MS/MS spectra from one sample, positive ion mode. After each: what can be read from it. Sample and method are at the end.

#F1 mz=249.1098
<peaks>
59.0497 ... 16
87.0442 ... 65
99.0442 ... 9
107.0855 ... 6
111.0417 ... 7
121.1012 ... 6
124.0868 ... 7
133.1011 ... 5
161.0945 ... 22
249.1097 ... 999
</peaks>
C12H18NaO4+; most likely C12H18O4 as [M+Na]+. No structure assigned. Eluted at 163 s.
Peaks:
249.1097 C12H18NaO4+ precursor
161.0945 C9H14NaO+ loss of C3H4O3
133.1011 C10H13+
121.1012 C9H13+
111.0417 C4H8NaO2+
107.0855 C8H11+
99.0442 C5H7O2+
87.0442 C4H7O2+
59.0497 C3H7O+

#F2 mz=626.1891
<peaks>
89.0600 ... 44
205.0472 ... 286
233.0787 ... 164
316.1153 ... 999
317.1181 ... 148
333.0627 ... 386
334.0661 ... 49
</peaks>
Unknown. Eluted at 156 s.

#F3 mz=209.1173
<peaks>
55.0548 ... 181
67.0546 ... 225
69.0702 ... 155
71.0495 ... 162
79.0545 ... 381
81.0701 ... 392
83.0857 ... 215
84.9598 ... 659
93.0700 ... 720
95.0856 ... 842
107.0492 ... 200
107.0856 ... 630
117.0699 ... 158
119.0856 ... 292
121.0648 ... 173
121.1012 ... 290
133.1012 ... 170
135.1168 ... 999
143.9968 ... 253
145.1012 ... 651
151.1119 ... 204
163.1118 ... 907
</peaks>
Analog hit: Dihydroactinidiolide | CC1(C)CCCC2(C)OC(=O)C=C12 | [M+H]+ | delta +27.9949 | +CO. So [M+H]+ of C12H16O3. Treat the relationship as a lead only. Eluted at 162 s.
Peaks:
163.1118 C11H15O+ loss of CH2O2
145.1012 C11H13+ loss of CH2O2 + H2O
135.1168 C10H15+ loss of C2H2O3
121.1012 C9H13+ loss of C3H4O3
121.0648 C8H9O+ loss of C4H8O2
119.0856 C9H11+ loss of C3H6O3
117.0699 C9H9+ loss of C3H8O3
107.0856 C8H11+
107.0492 C7H7O+
95.0856 C7H11+
93.0700 C7H9+
81.0701 C6H9+
79.0545 C6H7+
71.0495 C4H7O+
69.0702 C5H9+
67.0546 C5H7+
55.0548 C4H7+

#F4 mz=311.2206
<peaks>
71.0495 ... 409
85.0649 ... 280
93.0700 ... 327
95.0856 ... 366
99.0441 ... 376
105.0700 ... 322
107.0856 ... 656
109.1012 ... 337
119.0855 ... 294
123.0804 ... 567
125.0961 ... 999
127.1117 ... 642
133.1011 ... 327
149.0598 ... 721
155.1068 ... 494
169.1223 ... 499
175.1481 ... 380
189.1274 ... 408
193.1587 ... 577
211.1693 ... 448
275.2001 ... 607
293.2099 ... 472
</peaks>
The ion is C18H31O4+. Eluted at 169 s.
Peaks:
293.2099 C18H29O3+ loss of H2O
275.2001 C18H27O2+ loss of 2 H2O
211.1693 C13H23O2+
193.1587 C13H21O+
175.1481 C13H19+
169.1223 C10H17O2+
155.1068 C9H15O2+
149.0598 C9H9O2+
133.1011 C10H13+
127.1117 C8H15O+
125.0961 C8H13O+
123.0804 C8H11O+
119.0855 C9H11+
109.1012 C8H13+
107.0856 C8H11+
105.0700 C8H9+
99.0441 C5H7O2+
95.0856 C7H11+
93.0700 C7H9+
85.0649 C5H9O+
71.0495 C4H7O+

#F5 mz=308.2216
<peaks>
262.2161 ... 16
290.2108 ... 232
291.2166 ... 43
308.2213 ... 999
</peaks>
C18H30NO3+; most likely C18H29NO3 as [M+H]+. No structure assigned. Eluted at 161 s.
Chance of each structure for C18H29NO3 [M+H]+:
1-hydroxy-12-(5-hydroxy-6-methylpyridin-2-yl)dodecan-6-one, Cc1nc(CCCCCCC(=O)CCCCCO)ccc1O (0.06)
12-(4-hydroxyanilino)dodecanoic acid, O=C(O)CCCCCCCCCCCNc1ccc(O)cc1 (0.04)
O=C(O)CC1(CN2CC3(CCCCC3)CC2=O)CCCCC1 (0.03)
other (0.87)
Peaks:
308.2213 C18H30NO3+ precursor
290.2108 C18H28NO2+ loss of H2O
262.2161 C17H28NO+ loss of CH2O2

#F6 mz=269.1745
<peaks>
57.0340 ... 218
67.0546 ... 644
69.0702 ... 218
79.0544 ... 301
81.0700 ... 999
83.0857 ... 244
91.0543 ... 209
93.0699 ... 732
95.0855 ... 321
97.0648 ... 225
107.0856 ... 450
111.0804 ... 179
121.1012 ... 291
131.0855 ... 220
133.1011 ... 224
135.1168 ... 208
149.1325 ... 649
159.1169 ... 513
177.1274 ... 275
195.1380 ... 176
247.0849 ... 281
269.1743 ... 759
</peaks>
The ion is C15H25O4+. Eluted at 167 s.
Peaks:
269.1743 C15H25O4+ precursor
195.1380 C12H19O2+ loss of C3H6O2
177.1274 C12H17O+ loss of C3H8O3
159.1169 C12H15+
149.1325 C11H17+
135.1168 C10H15+
133.1011 C10H13+
131.0855 C10H11+
121.1012 C9H13+
111.0804 C7H11O+
107.0856 C8H11+
97.0648 C6H9O+
95.0855 C7H11+
93.0699 C7H9+
91.0543 C7H7+
83.0857 C6H11+
81.0700 C6H9+
79.0544 C6H7+
69.0702 C5H9+
67.0546 C5H7+
57.0340 C3H5O+

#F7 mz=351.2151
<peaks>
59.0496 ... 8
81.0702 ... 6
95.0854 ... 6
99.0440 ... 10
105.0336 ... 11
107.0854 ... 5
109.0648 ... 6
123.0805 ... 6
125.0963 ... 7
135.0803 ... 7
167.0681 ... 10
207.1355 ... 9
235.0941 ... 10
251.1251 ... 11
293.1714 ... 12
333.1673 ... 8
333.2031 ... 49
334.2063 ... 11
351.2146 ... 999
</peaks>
C18H32NaO5+; most likely C18H32O5 as [M+Na]+. No structure assigned. Eluted at 146 s.
Peaks:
351.2146 C18H32NaO5+ precursor
333.2031 C18H30NaO4+ loss of H2O
293.1714 C15H26NaO4+ loss of C3H6O
251.1251 C12H20NaO4+
235.0941 C11H16NaO4+
207.1355 C11H20NaO2+
167.0681 C7H12NaO3+
135.0803 C9H11O+
125.0963 C8H13O+
123.0805 C8H11O+
109.0648 C7H9O+
107.0854 C8H11+
105.0336 C7H5O+
99.0440 C5H7O2+
95.0854 C7H11+
81.0702 C6H9+
59.0496 C3H7O+

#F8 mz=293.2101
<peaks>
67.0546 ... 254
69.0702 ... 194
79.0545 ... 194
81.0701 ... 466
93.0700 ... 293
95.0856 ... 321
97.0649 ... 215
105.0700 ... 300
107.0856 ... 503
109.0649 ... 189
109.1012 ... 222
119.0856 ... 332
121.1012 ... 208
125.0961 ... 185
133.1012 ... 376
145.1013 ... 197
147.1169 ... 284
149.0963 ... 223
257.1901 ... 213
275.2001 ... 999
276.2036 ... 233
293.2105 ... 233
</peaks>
The ion is C18H29O3+. Likely class: Fatty Acyls. Eluted at 170 s.
Peaks:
293.2105 C18H29O3+ precursor
275.2001 C18H27O2+ loss of H2O
257.1901 C18H25O+ loss of 2 H2O
149.0963 C10H13O+
147.1169 C11H15+
145.1013 C11H13+
133.1012 C10H13+
125.0961 C8H13O+
121.1012 C9H13+
119.0856 C9H11+
109.1012 C8H13+
109.0649 C7H9O+
107.0856 C8H11+
105.0700 C8H9+
97.0649 C6H9O+
95.0856 C7H11+
93.0700 C7H9+
81.0701 C6H9+
79.0545 C6H7+
69.0702 C5H9+
67.0546 C5H7+

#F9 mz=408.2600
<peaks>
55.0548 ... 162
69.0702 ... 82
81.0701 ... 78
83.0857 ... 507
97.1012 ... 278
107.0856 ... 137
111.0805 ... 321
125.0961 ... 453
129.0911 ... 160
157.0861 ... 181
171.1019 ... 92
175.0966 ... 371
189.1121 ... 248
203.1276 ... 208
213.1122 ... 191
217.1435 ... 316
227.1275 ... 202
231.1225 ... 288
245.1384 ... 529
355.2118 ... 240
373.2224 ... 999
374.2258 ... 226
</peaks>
C19H38NO8+; most likely C19H34O8 as [M+NH4]+. No structure assigned. Eluted at 168 s.
Peaks:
373.2224 C19H33O7+ loss of H2O + NH3
355.2118 C19H31O6+ loss of 2 H2O + NH3
245.1384 C12H21O5+
231.1225 C11H19O5+
217.1435 C11H21O4+
213.1122 C11H17O4+
203.1276 C10H19O4+
189.1121 C9H17O4+
175.0966 C8H15O4+
171.1019 C9H15O3+
157.0861 C8H13O3+
129.0911 C7H13O2+
125.0961 C8H13O+
111.0805 C7H11O+
107.0856 C8H11+
97.1012 C7H13+
83.0857 C6H11+
81.0701 C6H9+
69.0702 C5H9+
55.0548 C4H7+

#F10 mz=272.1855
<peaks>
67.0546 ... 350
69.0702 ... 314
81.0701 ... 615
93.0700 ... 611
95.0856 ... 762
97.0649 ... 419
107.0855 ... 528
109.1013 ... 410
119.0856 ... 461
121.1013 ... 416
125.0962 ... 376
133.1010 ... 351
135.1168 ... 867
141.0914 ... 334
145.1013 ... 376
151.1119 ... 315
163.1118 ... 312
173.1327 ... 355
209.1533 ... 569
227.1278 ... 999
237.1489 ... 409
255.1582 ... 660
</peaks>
The ion is C14H26NO4+. Eluted at 163 s.
Peaks:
255.1582 C14H23O4+ loss of NH3
237.1489 C14H21O3+ loss of H2O + NH3
227.1278 C12H19O4+ loss of C2H7N
209.1533 C13H21O2+ loss of CH5NO2
173.1327 C13H17+ loss of CH9NO4
163.1118 C11H15O+
151.1119 C10H15O+
145.1013 C11H13+
141.0914 C8H13O2+
135.1168 C10H15+
133.1010 C10H13+
125.0962 C8H13O+
121.1013 C9H13+
119.0856 C9H11+
109.1013 C8H13+
107.0855 C8H11+
97.0649 C6H9O+
95.0856 C7H11+
93.0700 C7H9+
81.0701 C6H9+
69.0702 C5H9+
67.0546 C5H7+

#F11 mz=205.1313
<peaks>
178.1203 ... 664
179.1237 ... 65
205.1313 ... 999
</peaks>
The ion is C10H18N2NaO+. Eluted at 150 s.
Peaks:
205.1313 C10H18N2NaO+ precursor
178.1203 C9H17NNaO+ loss of HCN

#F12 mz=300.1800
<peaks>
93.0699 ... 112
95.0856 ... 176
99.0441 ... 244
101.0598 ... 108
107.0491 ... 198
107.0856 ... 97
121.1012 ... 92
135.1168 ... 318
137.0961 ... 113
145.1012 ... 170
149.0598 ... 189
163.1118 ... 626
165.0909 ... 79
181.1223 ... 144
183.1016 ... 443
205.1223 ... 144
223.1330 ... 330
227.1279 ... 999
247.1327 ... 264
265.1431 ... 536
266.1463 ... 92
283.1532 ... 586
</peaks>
C15H26NO5+; most likely C15H22O5 as [M+NH4]+. No structure assigned. Eluted at 153 s.
Chance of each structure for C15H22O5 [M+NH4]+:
artemisinin, CC1CCC2C(C)C(=O)OC3OC4(C)CCC1C32OO4 (0.08)
Pleurospiroketal A, C=C1C2CCC(C)(O)C(O)C2OC12OC(C)(C)CC2=O (0.04)
4,4-bis(2-oxopropyl)nonane-2,5,8-trione, CC(=O)CCC(=O)C(CC(C)=O)(CC(C)=O)CC(C)=O (0.04)
C=C1C(=O)OC(CC(C)=O)C1CC(=O)C(C)CCCO (0.03)
other (0.81)
Peaks:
283.1532 C15H23O5+ loss of NH3
265.1431 C15H21O4+ loss of H2O + NH3
247.1327 C15H19O3+ loss of 2 H2O + NH3
227.1279 C12H19O4+ loss of C3H7NO
223.1330 C13H19O3+ loss of C2H7NO2
205.1223 C13H17O2+ loss of C2H9NO3
183.1016 C10H15O3+
181.1223 C11H17O2+
165.0909 C10H13O2+
163.1118 C11H15O+
149.0598 C9H9O2+
145.1012 C11H13+
137.0961 C9H13O+
135.1168 C10H15+
121.1012 C9H13+
107.0856 C8H11+
107.0491 C7H7O+
101.0598 C5H9O2+
99.0441 C5H7O2+
95.0856 C7H11+
93.0699 C7H9+

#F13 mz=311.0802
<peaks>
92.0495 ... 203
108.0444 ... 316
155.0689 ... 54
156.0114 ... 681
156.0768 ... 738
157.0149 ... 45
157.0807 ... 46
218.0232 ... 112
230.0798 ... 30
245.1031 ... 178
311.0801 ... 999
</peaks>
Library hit: Sulfadimethoxine; C12H14N4O4S; [M+H]+; COc1cc(NS(=O)(=O)c2ccc(N)cc2)nc(OC)n1. The spectrum does not separate it from Sulfadoxine (COc1ncnc(NS(=O)(=O)c2ccc(N)cc2)c1OC). Belongs to Benzenoids > Benzene and substituted derivatives. Eluted at 155 s.
Peaks:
311.0801 C12H15N4O4S+ precursor
245.1031 C12H13N4O2+ loss of H2O2S
218.0232 C6H8N3O4S+ loss of C6H7N
156.0768 C6H10N3O2+
156.0114 C6H6NO2S+
108.0444 C6H6NO+
92.0495 C6H6N+

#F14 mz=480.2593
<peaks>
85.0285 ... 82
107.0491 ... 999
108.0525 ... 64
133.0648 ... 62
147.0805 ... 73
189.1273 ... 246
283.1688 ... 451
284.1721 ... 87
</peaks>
Putatively 2-[1,7-bis(4-hydroxyphenyl)heptan-3-yloxy]-6-(hydroxymethyl)oxane-3,4,5-triol (C25H34O8, [M+NH4]+): OCC1OC(OC(CCCCc2ccc(O)cc2)CCc2ccc(O)cc2)C(O)C(O)C1O Regioisomers cannot be ruled out by MS2. (Phenylpropanoids and polyketides / Diarylheptanoids). Eluted at 160 s.
Peaks:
283.1688 C19H23O2+
189.1273 C13H17O+
147.0805 C10H11O+
133.0648 C9H9O+
107.0491 C7H7O+
85.0285 C4H5O2+

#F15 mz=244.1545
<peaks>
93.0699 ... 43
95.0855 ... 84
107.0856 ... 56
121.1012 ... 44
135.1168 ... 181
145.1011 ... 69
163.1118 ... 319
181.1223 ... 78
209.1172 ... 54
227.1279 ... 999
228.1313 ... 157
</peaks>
The ion is C12H22NO4+. Eluted at 163 s.
Peaks:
227.1279 C12H19O4+ loss of NH3
209.1172 C12H17O3+ loss of H2O + NH3
181.1223 C11H17O2+ loss of CH5NO2
163.1118 C11H15O+ loss of CH7NO3
145.1011 C11H13+ loss of CH9NO4
135.1168 C10H15+
121.1012 C9H13+
107.0856 C8H11+
95.0855 C7H11+
93.0699 C7H9+

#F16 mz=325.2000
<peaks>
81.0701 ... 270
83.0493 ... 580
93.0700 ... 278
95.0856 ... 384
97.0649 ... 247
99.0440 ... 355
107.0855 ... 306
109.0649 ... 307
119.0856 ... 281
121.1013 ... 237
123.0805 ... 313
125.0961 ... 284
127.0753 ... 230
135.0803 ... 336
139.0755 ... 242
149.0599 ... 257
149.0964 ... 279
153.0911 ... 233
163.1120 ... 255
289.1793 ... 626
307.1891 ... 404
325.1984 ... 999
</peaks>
No confident match or formula. Eluted at 168 s.

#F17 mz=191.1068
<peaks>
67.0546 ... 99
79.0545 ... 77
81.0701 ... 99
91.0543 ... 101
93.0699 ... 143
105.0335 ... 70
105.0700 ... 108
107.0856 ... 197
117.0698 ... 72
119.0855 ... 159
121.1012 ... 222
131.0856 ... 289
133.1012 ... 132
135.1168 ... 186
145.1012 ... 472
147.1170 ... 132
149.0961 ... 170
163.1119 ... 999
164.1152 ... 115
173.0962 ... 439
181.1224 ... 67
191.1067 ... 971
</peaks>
The ion is C12H15O2+. Eluted at 148 s.
Peaks:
191.1067 C12H15O2+ precursor
173.0962 C12H13O+ loss of H2O
163.1119 C11H15O+ loss of CO
149.0961 C10H13O+ loss of C2H2O
147.1170 C11H15+ loss of CO2
145.1012 C11H13+ loss of CH2O2
135.1168 C10H15+ loss of C2O2
133.1012 C10H13+ loss of C2H2O2
131.0856 C10H11+ loss of C2H4O2
121.1012 C9H13+ loss of C3H2O2
119.0855 C9H11+ loss of C3H4O2
117.0698 C9H9+ loss of C3H6O2
107.0856 C8H11+ loss of C4H4O2
105.0700 C8H9+ loss of C4H6O2
105.0335 C7H5O+ loss of C5H10O
93.0699 C7H9+ loss of C5H6O2
91.0543 C7H7+
81.0701 C6H9+
79.0545 C6H7+
67.0546 C5H7+

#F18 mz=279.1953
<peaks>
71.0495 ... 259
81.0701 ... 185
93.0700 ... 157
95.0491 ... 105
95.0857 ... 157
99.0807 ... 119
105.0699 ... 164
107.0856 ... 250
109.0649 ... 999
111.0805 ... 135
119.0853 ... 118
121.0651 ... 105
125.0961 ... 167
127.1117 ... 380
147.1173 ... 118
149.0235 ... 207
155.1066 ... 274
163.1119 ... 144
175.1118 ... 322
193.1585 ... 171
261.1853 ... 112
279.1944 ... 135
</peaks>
The ion is C17H27O3+. Eluted at 162 s.
Peaks:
279.1944 C17H27O3+ precursor
261.1853 C17H25O2+ loss of H2O
193.1585 C13H21O+ loss of C4H6O2
175.1118 C12H15O+
163.1119 C11H15O+
155.1066 C9H15O2+
147.1173 C11H15+
127.1117 C8H15O+
125.0961 C8H13O+
121.0651 C8H9O+
119.0853 C9H11+
111.0805 C7H11O+
109.0649 C7H9O+
107.0856 C8H11+
105.0699 C8H9+
99.0807 C6H11O+
95.0857 C7H11+
95.0491 C6H7O+
93.0700 C7H9+
81.0701 C6H9+
71.0495 C4H7O+

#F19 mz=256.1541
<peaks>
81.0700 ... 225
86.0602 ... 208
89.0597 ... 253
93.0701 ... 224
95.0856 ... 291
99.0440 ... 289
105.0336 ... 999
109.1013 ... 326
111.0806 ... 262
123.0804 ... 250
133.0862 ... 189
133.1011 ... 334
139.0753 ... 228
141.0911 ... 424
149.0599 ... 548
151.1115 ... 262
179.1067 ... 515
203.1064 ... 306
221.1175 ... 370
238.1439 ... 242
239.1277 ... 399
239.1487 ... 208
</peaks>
The ion is C13H22NO4+. Eluted at 146 s.
Peaks:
239.1277 C13H19O4+ loss of NH3
238.1439 C13H20NO3+ loss of H2O
221.1175 C13H17O3+ loss of H2O + NH3
203.1064 C13H15O2+ loss of 2 H2O + NH3
179.1067 C11H15O2+ loss of C2H7NO2
151.1115 C10H15O+
141.0911 C8H13O2+
139.0753 C8H11O2+
133.1011 C10H13+
133.0862 C6H13O3+
123.0804 C8H11O+
111.0806 C7H11O+
109.1013 C8H13+
105.0336 C7H5O+
99.0440 C5H7O2+
95.0856 C7H11+
93.0701 C7H9+
89.0597 C4H9O2+
81.0700 C6H9+

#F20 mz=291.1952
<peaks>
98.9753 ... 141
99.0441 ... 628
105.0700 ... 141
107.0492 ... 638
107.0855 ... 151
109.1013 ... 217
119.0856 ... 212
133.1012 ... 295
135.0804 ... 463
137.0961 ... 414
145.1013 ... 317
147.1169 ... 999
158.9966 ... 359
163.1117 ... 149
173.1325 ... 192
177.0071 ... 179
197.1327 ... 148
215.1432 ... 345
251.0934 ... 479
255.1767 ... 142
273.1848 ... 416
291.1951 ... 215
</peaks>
The ion is C18H27O3+. Eluted at 158 s.
Peaks:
291.1951 C18H27O3+ precursor
273.1848 C18H25O2+ loss of H2O
215.1432 C15H19O+ loss of C3H8O2
197.1327 C15H17+ loss of C3H10O3
173.1325 C13H17+
163.1117 C11H15O+
147.1169 C11H15+
145.1013 C11H13+
137.0961 C9H13O+
135.0804 C9H11O+
133.1012 C10H13+
119.0856 C9H11+
109.1013 C8H13+
107.0855 C8H11+
107.0492 C7H7O+
105.0700 C8H9+
99.0441 C5H7O2+

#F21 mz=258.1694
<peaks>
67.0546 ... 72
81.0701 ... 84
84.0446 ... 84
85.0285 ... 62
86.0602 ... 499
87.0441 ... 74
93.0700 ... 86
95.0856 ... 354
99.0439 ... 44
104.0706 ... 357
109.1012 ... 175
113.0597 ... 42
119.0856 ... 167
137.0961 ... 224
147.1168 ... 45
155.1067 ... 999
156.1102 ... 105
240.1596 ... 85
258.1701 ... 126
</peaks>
C13H24NO4+; most likely C13H23NO4 as [M+H]+. No structure assigned. Eluted at 154 s.
Peaks:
258.1701 C13H24NO4+ precursor
240.1596 C13H22NO3+ loss of H2O
155.1067 C9H15O2+
147.1168 C11H15+
137.0961 C9H13O+
119.0856 C9H11+
113.0597 C6H9O2+
109.1012 C8H13+
104.0706 C4H10NO2+
99.0439 C5H7O2+
95.0856 C7H11+
93.0700 C7H9+
87.0441 C4H7O2+
86.0602 C4H8NO+
85.0285 C4H5O2+
84.0446 C4H6NO+
81.0701 C6H9+
67.0546 C5H7+

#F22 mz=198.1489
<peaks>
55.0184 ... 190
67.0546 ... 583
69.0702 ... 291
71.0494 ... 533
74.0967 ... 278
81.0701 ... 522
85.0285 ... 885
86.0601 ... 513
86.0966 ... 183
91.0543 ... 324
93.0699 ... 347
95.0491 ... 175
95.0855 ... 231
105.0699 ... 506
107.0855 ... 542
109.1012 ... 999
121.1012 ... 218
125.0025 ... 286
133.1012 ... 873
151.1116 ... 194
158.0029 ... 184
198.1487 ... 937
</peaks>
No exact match. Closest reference: 3-hydroxy-4-decenoic acid, CCCCCC=CC(O)CC(=O)O ([M+H-H2O]+ 169.1223), shifted by +29.0265 (+CH3N). Ion formula C11H20NO2+. The scaffold is a hypothesis. Eluted at 166 s.
Peaks:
198.1487 C11H20NO2+ precursor
151.1116 C10H15O+ loss of CH5NO
133.1012 C10H13+ loss of CH7NO2
109.1012 C8H13+ loss of C3H7NO2
107.0855 C8H11+ loss of C3H9NO2
105.0699 C8H9+ loss of C3H11NO2
95.0855 C7H11+
95.0491 C6H7O+
93.0699 C7H9+
91.0543 C7H7+
86.0966 C5H12N+
86.0601 C4H8NO+
85.0285 C4H5O2+
81.0701 C6H9+
71.0494 C4H7O+
69.0702 C5H9+
67.0546 C5H7+

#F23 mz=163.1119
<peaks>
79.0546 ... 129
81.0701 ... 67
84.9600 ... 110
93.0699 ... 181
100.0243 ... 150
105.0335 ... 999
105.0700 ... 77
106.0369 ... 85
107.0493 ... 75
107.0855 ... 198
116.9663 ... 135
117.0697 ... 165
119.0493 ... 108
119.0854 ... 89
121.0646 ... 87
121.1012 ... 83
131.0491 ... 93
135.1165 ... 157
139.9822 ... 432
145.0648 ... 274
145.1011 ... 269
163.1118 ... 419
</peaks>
The ion is C11H15O+. Eluted at 164 s.
Peaks:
163.1118 C11H15O+ precursor
145.1011 C11H13+ loss of H2O
135.1165 C10H15+ loss of CO
121.1012 C9H13+ loss of C2H2O
121.0646 C8H9O+ loss of C3H6
119.0854 C9H11+ loss of C2H4O
119.0493 C8H7O+ loss of C3H8
117.0697 C9H9+ loss of C2H6O
107.0855 C8H11+ loss of C3H4O
107.0493 C7H7O+ loss of C4H8
105.0700 C8H9+ loss of C3H6O
105.0335 C7H5O+ loss of C4H10
93.0699 C7H9+ loss of C4H6O
81.0701 C6H9+ loss of C5H6O
79.0546 C6H7+ loss of C5H8O

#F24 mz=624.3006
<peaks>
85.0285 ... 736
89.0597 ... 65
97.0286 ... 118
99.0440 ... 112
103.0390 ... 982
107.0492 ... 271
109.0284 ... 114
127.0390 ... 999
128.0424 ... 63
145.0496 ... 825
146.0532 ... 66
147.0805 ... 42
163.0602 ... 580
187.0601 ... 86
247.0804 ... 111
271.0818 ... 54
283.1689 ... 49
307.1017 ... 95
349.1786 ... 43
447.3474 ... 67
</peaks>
C31H46NO12+; most likely C31H42O12 as [M+NH4]+. No structure assigned. Likely class: Saccharolipids. Eluted at 166 s.
Chance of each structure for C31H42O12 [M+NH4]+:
CC(O)(CC(=O)O)CC(=O)OCC1OC(OC(CCCCc2ccc(O)cc2)CCc2ccc(O)cc2)C(O)C(O)C1O (in silico) (0.15)
other (0.85)
Peaks:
307.1017 C12H19O9+
283.1689 C19H23O2+
271.0818 C12H15O7+
247.0804 C10H15O7+
187.0601 C8H11O5+
163.0602 C6H11O5+
147.0805 C10H11O+
145.0496 C6H9O4+
127.0390 C6H7O3+
109.0284 C6H5O2+
107.0492 C7H7O+
103.0390 C4H7O3+
99.0440 C5H7O2+
97.0286 C5H5O2+
89.0597 C4H9O2+
85.0285 C4H5O2+

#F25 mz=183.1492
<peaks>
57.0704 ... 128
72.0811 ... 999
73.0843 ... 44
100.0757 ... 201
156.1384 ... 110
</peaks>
The ion is C10H19N2O+. Eluted at 149 s.
Peaks:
156.1384 C9H18NO+ loss of HCN
100.0757 C5H10NO+ loss of C5H9N
72.0811 C4H10N+
57.0704 C4H9+

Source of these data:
Source: Homo sapiens
Instrument: Q Exactive
This injection: extract: ethanol-water (9:1); material: oral cavity swab; method: C18 reverse phase, positive ESI, Q Exactive; time: day 5
Repository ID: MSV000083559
